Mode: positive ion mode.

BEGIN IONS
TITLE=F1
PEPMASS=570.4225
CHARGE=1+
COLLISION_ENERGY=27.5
66.0373 70
66.0393 13
87.0447 18 C4H7O2+
89.0604 100 C4H9O2+
97.0076 28
103.0396 51 C4H7O3+
131.0707 15 C6H11O3+
133.0863 89 C6H13O3+
149.1178 15 C7H17O3+
177.1127 32 C8H17O4+
END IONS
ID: C28H60NO10+; most likely C28H56O10 as [M+NH4]+. No structure assigned. Likely class: Carboxylic acids and derivatives. Eluted at 1.9 min.
Structure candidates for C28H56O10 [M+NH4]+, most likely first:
  0.12 CCCCCCCCCCCCOC(=O)COCCOCCOCCOCCOCCOCCOCCO (in silico)
  0.05 CCCCCCCCCCCCOCCOCCOCCOCCOCCOCCOCCOCC(=O)O
  0.83 not listed

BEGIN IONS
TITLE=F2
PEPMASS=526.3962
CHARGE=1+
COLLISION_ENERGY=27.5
80.9486 20
89.0604 100 C4H9O2+
97.0075 21
103.0395 65 C4H7O3+
107.0708 13 C4H11O3+
133.0862 97 C6H13O3+
147.0652 16 C6H11O4+
177.1129 24 C8H17O4+
327.2025 13 C14H31O8+
341.1813 16 C14H29O9+
END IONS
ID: C26H56NO9+; most likely C26H52O9 as [M+NH4]+. No structure assigned. Likely class: Carboxylic acids and derivatives. Eluted at 1.9 min.
Structure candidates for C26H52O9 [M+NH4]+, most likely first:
  0.17 CCCCCCCCCCCCOCCOCCOCCOCCOCCOCCOCC(=O)O
  0.06 CCCCCCCCOCCOCCOCCOCCOCCOCCOCC(=O)OC(C)(C)C
  0.04 CCCCCCCCCCCCOC(=O)COCCOCCOCCOCCOCCOCCO (in silico)
  0.73 not listed

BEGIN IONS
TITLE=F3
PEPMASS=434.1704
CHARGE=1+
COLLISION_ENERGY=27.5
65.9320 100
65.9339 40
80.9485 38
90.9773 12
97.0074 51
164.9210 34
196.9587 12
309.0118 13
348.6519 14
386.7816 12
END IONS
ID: Unknown. Eluted at 1.9 min.

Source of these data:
Organism or sample type: Homo sapiens
MS platform: Thermo Q Exactive Orbitrap
Preparation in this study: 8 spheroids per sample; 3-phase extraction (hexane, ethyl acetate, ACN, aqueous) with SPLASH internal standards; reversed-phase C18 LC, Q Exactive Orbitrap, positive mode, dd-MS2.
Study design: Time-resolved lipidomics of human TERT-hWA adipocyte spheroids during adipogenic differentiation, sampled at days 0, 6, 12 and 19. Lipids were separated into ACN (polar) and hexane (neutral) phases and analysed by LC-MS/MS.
Material: Adipocyte spheroids
Treatment: adipogenic differentiation cocktail
Extract: hexane phase
Time: day 12
Method: hexane phase; reversed phase C18; positive mode
Strain: TERT-hWA
Project: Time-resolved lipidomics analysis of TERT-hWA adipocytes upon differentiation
